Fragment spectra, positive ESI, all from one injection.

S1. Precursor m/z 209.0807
177.0544, int 100 C10H9O3+ loss of CH4O;
149.0595, int 85 C9H9O2+ loss of C2H4O2;
209.0805, int 74 C11H13O4+ (precursor);
55.0181, int 54 C3H3O+;
121.0646, int 48 C8H9O+ loss of C3H4O3;
151.0751, int 48 C9H11O2+ loss of C2H2O2;
99.0439, int 46 C5H7O2+;
191.1064, int 38;
191.0700, int 34 C11H11O3+ loss of H2O;
84.9596, int 31;
149.0959, int 30;
125.0595, int 28 C7H9O2+ loss of C4H4O2;
109.0646, int 28 C7H9O+;
123.0802, int 27 C8H11O+ loss of C3H2O3;
163.1115, int 26;
151.1114, int 25;
93.0698, int 25 C7H9+;
133.1010, int 23;
107.0854, int 23 C8H11+;
181.0857, int 21 C10H13O3+ loss of CO;
106.0412, int 21 C7H6O+•;
153.0907, int 21 C9H13O2+ loss of C2O2;
191.1427, int 20;
71.0491, int 19 C4H7O+;
145.1010, int 19;
121.1011, int 18 C9H13+ loss of C2O4;
145.0282, int 18 C9H5O2+ loss of C2H8O2;
143.9966, int 15;
173.1323, int 15;
81.0698, int 14 C6H9+;
131.0854, int 14 C10H11+ loss of CH2O4;
93.0334, int 14 C6H5O+;
103.0541, int 13 C8H7+;
97.0648, int 12 C6H9O+;
95.0491, int 11 C6H7O+;
119.0854, int 11 C9H11+ loss of C2H2O4
Composition C11H13O4+; not identified further. Observed at 3.6 min.

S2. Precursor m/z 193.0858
161.0595, int 100 C10H9O2+ loss of CH4O;
133.0647, int 47 C9H9O+ loss of C2H4O2;
193.0858, int 33 C11H13O3+ (precursor);
105.0698, int 30 C8H9+ loss of C3H4O3;
135.0803, int 11 C9H11O+ loss of C2H2O2;
133.1012, int 10;
107.0855, int 6 C8H11+ loss of C3H2O3;
175.1116, int 6;
162.0629, int 6;
147.1167, int 6;
135.0441, int 5 C8H7O2+ loss of C3H6O;
93.0698, int 5 C7H9+;
119.0854, int 5 C9H11+ loss of C2H2O3;
135.1166, int 4
Composition C11H13O3+; not identified further. Observed at 3.6 min.

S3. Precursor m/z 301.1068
301.1065, int 100 C17H17O5+ (precursor);
241.0856, int 17 C15H13O3+ loss of C2H4O2;
181.0645, int 16 C13H9O+;
181.1221, int 15;
177.0546, int 14 C10H9O3+;
213.0906, int 14 C14H13O2+ loss of C3H4O3;
191.1065, int 13;
227.1273, int 13;
107.0491, int 12 C7H7O+;
163.1116, int 11;
195.0800, int 9 C14H11O+;
111.0439, int 9 C6H7O2+;
149.0596, int 9 C9H9O2+;
99.0440, int 9 C5H7O2+;
111.0802, int 7 C7H11O+;
226.0620, int 7 C14H10O3+•;
105.0333, int 7 C7H5O+;
119.0490, int 7 C8H7O+;
223.0751, int 6 C15H11O2+ loss of C2H6O3;
269.0803, int 6 C16H13O4+ loss of CH4O;
91.0541, int 6 C7H7+;
153.1272, int 6;
209.1169, int 6;
209.0594, int 6 C14H9O2+ loss of C3H8O3;
95.0490, int 6 C6H7O+;
137.0596, int 6 C8H9O2+;
95.0854, int 6 C7H11+;
267.1584, int 5;
151.0388, int 5 C8H7O3+;
109.0645, int 5 C7H9O+;
121.0646, int 5 C8H9O+;
198.0675, int 5 C13H10O2+•;
251.0704, int 5 C16H11O3+ loss of CH6O2;
97.0647, int 5 C6H9O+;
71.0491, int 5 C4H7O+;
81.0698, int 4 C6H9+
Composition C17H17O5+; not identified further. Observed at 3.6 min.

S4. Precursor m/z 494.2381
107.0490, int 100 C7H7O+;
133.0647, int 66 C9H9O+;
297.1480, int 55 C19H21O3+;
191.1065, int 14 C12H15O2+;
177.0908, int 12 C11H13O2+;
149.0595, int 11 C9H9O2+;
315.1588, int 7 C19H23O4+;
279.1377, int 7;
298.1514, int 7;
137.0596, int 6;
165.0909, int 5 C10H13O2+;
296.1360, int 4
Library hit: 1,7-bis(4-hydroxyphenyl)-5-[(2R,3R,4S,5S,6R)-3,4,5-trihydroxy-6-(hydroxymethyl)oxan-2-yl]oxyheptan-3-one; C25H32O9; [M+NH4]+; O=C(CCc1ccc(O)cc1)CC(CCc1ccc(O)cc1)OC1OC(CO)C(O)C(O)C1O. No standard was run, so an isomer is possible. Observed at 3.6 min.

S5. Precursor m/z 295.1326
237.0907, int 100 C16H13O2+ loss of C3H6O;
295.1296, int 28 C19H19O3+ (precursor);
211.0752, int 20 C14H11O2+ loss of C5H8O;
163.0751, int 11 C10H11O2+;
199.0752, int 11 C13H11O2+ loss of C6H8O;
238.0940, int 10;
219.0802, int 9 C16H11O+ loss of C3H8O2;
225.0907, int 8 C15H13O2+ loss of C4H6O;
105.0334, int 7 C7H5O+;
151.0388, int 6 C8H7O3+;
277.1214, int 6 C19H17O2+ loss of H2O;
133.0647, int 6 C9H9O+;
181.0495, int 6;
99.0439, int 6 C5H7O2+;
253.0855, int 5 C16H13O3+ loss of C3H6;
209.0957, int 5 C15H13O+ loss of C4H6O2
Composition C19H19O3+; not identified further. Observed at 3.7 min.

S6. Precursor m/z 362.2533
76.0393, int 100 C2H6NO2+;
326.2321, int 88 C18H32NO4+ loss of 2 H2O;
251.2003, int 81 C16H27O2+;
167.0700, int 62 C9H11O3+;
95.0854, int 62 C7H11+;
109.1011, int 50 C8H13+;
181.0492, int 43 C9H9O4+;
81.0698, int 43 C6H9+;
308.2217, int 42 C18H30NO3+ loss of 3 H2O;
182.0528, int 42;
233.1899, int 35 C16H25O+;
121.1010, int 26 C9H13+;
215.1793, int 24 C16H23+;
99.0440, int 23 C5H7O2+;
107.0854, int 23 C8H11+;
67.0543, int 23 C5H7+;
243.1590, int 22 C13H23O4+;
135.1166, int 21 C10H15+;
280.2271, int 21 C17H30NO2+ loss of CH6O4;
123.1167, int 21 C9H15+;
93.0699, int 19 C7H9+;
125.0959, int 18 C8H13O+;
133.1011, int 17 C10H13+;
291.1945, int 16 C18H27O3+ loss of H9NO3;
309.2010, int 16;
257.0750, int 16;
137.0598, int 15 C8H9O2+;
145.1010, int 13 C11H13+;
123.0804, int 12 C8H11O+;
109.0647, int 12 C7H9O+;
111.0802, int 12 C7H11O+;
137.0961, int 11 C9H13O+;
345.1682, int 11;
119.0854, int 11 C9H11+;
269.2109, int 11 C16H29O3+ loss of C2H7NO3;
59.0493, int 11 C3H7O+
Likely formula C18H35NO6 ([M+H]+, ion C18H36NO6+). Observed at 3.7 min.
Ranked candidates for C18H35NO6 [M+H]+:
  18% O=C(O)CNC(=O)CCCCCCCC(O)C(O)CCCCCCO (in silico)
  82% other

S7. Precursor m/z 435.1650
181.0493, int 100 C9H9O4+;
167.0701, int 68 C9H11O3+;
233.0805, int 62 C13H13O4+;
417.1531, int 30 C22H25O8+ loss of H2O;
263.0913, int 13 C14H15O5+;
107.0490, int 12 C7H7O+;
187.0753, int 10 C12H11O2+;
387.1435, int 9 C21H23O7+ loss of CH4O2;
221.0804, int 9 C12H13O4+;
201.0544, int 7 C12H9O3+;
219.1010, int 7 C13H15O3+;
205.0856, int 6 C12H13O3+;
251.0908, int 6 C13H15O5+;
182.0529, int 5;
418.1559, int 5;
355.1176, int 5 C20H19O6+ loss of C2H8O3;
399.1427, int 5 C22H23O7+ loss of 2 H2O;
234.0837, int 5;
173.0596, int 5 C11H9O2+;
127.0388, int 5 C6H7O3+;
235.0965, int 5 C13H15O4+;
367.1163, int 5 C21H19O6+ loss of CH8O3;
189.0541, int 4 C11H9O3+;
191.1067, int 4 C12H15O2+
Likely formula C22H26O9 ([M+H]+, ion C22H27O9+). Observed at 3.7 min.
Ranked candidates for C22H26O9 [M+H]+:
  45% Ciwujiatone, COc1cc(C(=O)C2COC(c3cc(OC)c(O)c(OC)c3)C2CO)cc(OC)c1O
  3% COc1cc(C2OCC3C2COC3(O)c2cc(OC)c(O)c(OC)c2)cc(OC)c1O (in silico)
  52% other

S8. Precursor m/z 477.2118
297.1481, int 100 C19H21O3+;
279.1376, int 99 C19H19O2+;
237.0907, int 32 C16H13O2+;
223.0751, int 26 C15H11O2+;
99.0804, int 21 C6H11O+;
211.0752, int 19 C14H11O2+;
85.0283, int 18 C4H5O2+;
251.1063, int 16 C17H15O2+;
261.1271, int 13 C19H17O+;
298.1515, int 13;
280.1410, int 12;
199.0751, int 8 C13H11O2+;
213.0909, int 8 C14H13O2+;
225.0906, int 7 C15H13O2+;
238.0957, int 5;
197.0596, int 5 C13H9O2+;
81.0699, int 4 C6H9+;
127.0389, int 4 C6H7O3+
Likely formula C25H32O9 ([M+H]+, ion C25H33O9+). Observed at 3.7 min.

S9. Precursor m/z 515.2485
191.1428, int 100 C13H19O+;
133.1011, int 80 C10H13+;
137.0959, int 38 C9H13O+;
127.0388, int 18;
107.0854, int 14 C8H11+;
145.0494, int 13 C6H9O4+;
209.1534, int 12 C13H21O2+;
103.0389, int 11;
163.0599, int 10;
149.1323, int 10 C11H17+;
85.0283, int 9 C4H5O2+;
192.1462, int 7;
173.1323, int 6 C13H17+;
135.0803, int 6 C9H11O+;
134.1044, int 5;
121.1011, int 5 C9H13+
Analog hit: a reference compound | CC1=C(C=CC(C)OC2OC(CO)C(O)C(O)C2OC2OCC(O)(CO)C2O)C(C)(C)CC(=O)C1 | [M+H]+ | delta +12.0000 | +C. So [M+H]+ of C25H38O11. Treat the relationship as a lead only. Observed at 3.7 min.

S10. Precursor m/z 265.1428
265.1426, int 100 C15H21O4+ (precursor);
193.0858, int 28 C11H13O3+ loss of C4H8O;
111.0440, int 21 C6H7O2+;
175.0751, int 15 C11H11O2+ loss of C4H10O2;
247.1320, int 15 C15H19O3+ loss of H2O;
187.1115, int 11 C13H15O+ loss of C2H6O3;
147.0803, int 10 C10H11O+;
159.1166, int 10 C12H15+;
159.0802, int 9 C11H11O+;
95.0490, int 9 C6H7O+;
189.0909, int 8 C12H13O2+ loss of C3H8O2;
205.1220, int 8 C13H17O2+ loss of C2H4O2;
229.1220, int 8 C15H17O2+ loss of 2 H2O;
119.0854, int 8 C9H11+;
105.0698, int 8 C8H9+;
145.1010, int 7 C11H13+;
99.0440, int 6 C5H7O2+;
155.1064, int 6 C9H15O2+;
93.0698, int 6 C7H9+;
201.1270, int 5 C14H17O+ loss of CH2O2 + H2O;
133.0646, int 5 C9H9O+;
109.0647, int 5 C7H9O+;
161.0958, int 5 C11H13O+;
135.0804, int 5 C9H11O+;
211.1114, int 4 C15H15O+ loss of 3 H2O;
123.0804, int 4 C8H11O+;
131.0855, int 4 C10H11+;
207.1013, int 4 C12H15O3+ loss of C3H6O;
121.0647, int 4 C8H9O+;
95.0854, int 4 C7H11+;
107.0854, int 4 C8H11+;
173.1323, int 4 C13H17+ loss of C2H4O4;
137.0960, int 4 C9H13O+;
121.1010, int 3 C9H13+;
81.0698, int 3 C6H9+;
133.1011, int 3 C10H13+
Composition C15H21O4+; not identified further. Observed at 3.7 min.

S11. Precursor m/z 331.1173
331.1172, int 100 C18H19O6+ (precursor);
137.0597, int 18 C8H9O2+;
151.0752, int 12 C9H11O2+;
177.0546, int 12 C10H9O3+;
149.0596, int 12 C9H9O2+;
211.0750, int 9 C14H11O2+;
277.1794, int 7;
271.0962, int 7 C16H15O4+ loss of C2H4O2;
183.0804, int 7 C13H11O+;
151.0389, int 6 C8H7O3+;
253.0857, int 6 C16H13O3+ loss of C2H6O3;
225.0906, int 6 C15H13O2+;
243.1015, int 5 C15H15O3+ loss of C3H4O3;
238.0622, int 5 C15H10O3+•;
125.0597, int 5 C7H9O2+;
213.1120, int 4;
189.0910, int 4 C12H13O2+;
228.0780, int 4 C14H12O3+•;
227.1061, int 4 C15H15O2+;
287.1274, int 4 C17H19O4+ loss of CO2;
255.1012, int 4 C16H15O3+ loss of C2H4O3;
256.0724, int 4 C15H12O4+•;
163.0751, int 4 C10H11O2+;
195.0804, int 4 C14H11O+;
239.0699, int 4 C15H11O3+ loss of C3H8O3;
167.0700, int 4 C9H11O3+;
165.0697, int 3 C13H9+;
299.0918, int 3 C17H15O5+ loss of CH4O;
95.0491, int 3 C6H7O+;
212.0826, int 3 C14H12O2+•;
195.1014, int 3 C11H15O3+;
285.1118, int 3 C17H17O4+ loss of CH2O2;
288.0997, int 3 C16H16O5+•;
223.0757, int 3 C15H11O2+;
272.1030, int 3;
121.0645, int 3 C8H9O+
Tentative composition C18H19O6+. Observed at 3.8 min.

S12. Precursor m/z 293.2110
99.0440, int 100 C5H7O2+;
127.1116, int 89 C8H15O+;
71.0492, int 59 C4H7O+;
155.1065, int 58 C9H15O2+;
275.2004, int 57 C18H27O2+ loss of H2O;
125.0960, int 53 C8H13O+;
293.2106, int 50 C18H29O3+ (precursor);
153.0909, int 49 C9H13O2+;
135.1167, int 49 C10H15+;
123.0803, int 48 C8H11O+;
133.1010, int 47 C10H13+;
95.0854, int 47 C7H11+;
107.0855, int 45 C8H11+;
147.1167, int 45 C11H15+;
93.0698, int 43 C7H9+;
135.0804, int 42 C9H11O+;
119.0855, int 42 C9H11+;
109.0647, int 40 C7H9O+;
81.0698, int 40 C6H9+;
149.0960, int 38 C10H13O+;
175.1480, int 36 C13H19+;
85.0648, int 35 C5H9O+;
109.1011, int 34 C8H13+;
171.1167, int 32;
105.0698, int 31 C8H9+;
159.1166, int 31 C12H15+;
99.0804, int 30 C6H11O+;
189.1274, int 29 C13H17O+;
257.1900, int 28 C18H25O+ loss of 2 H2O;
121.1011, int 27 C9H13+;
127.0752, int 27 C7H11O2+;
145.1011, int 26 C11H13+;
137.0960, int 25 C9H13O+;
151.1115, int 24 C10H15O+;
193.1586, int 24 C13H21O+;
165.1272, int 24 C11H17O+
Composition C18H29O3+; not identified further. Observed at 3.8 min.

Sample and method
Source given for the study: built environment
Mass spectrometer: Q Exactive
Preparation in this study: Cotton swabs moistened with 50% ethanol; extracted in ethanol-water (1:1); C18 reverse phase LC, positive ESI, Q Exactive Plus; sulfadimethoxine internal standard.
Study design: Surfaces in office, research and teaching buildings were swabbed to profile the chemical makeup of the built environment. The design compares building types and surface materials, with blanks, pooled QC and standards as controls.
Extract: 50% ethanol
Setting: office building
Material: metal surface swab
Surface location: water_fountain
Method: C18 positive ESI Q Exactive Plus
Project: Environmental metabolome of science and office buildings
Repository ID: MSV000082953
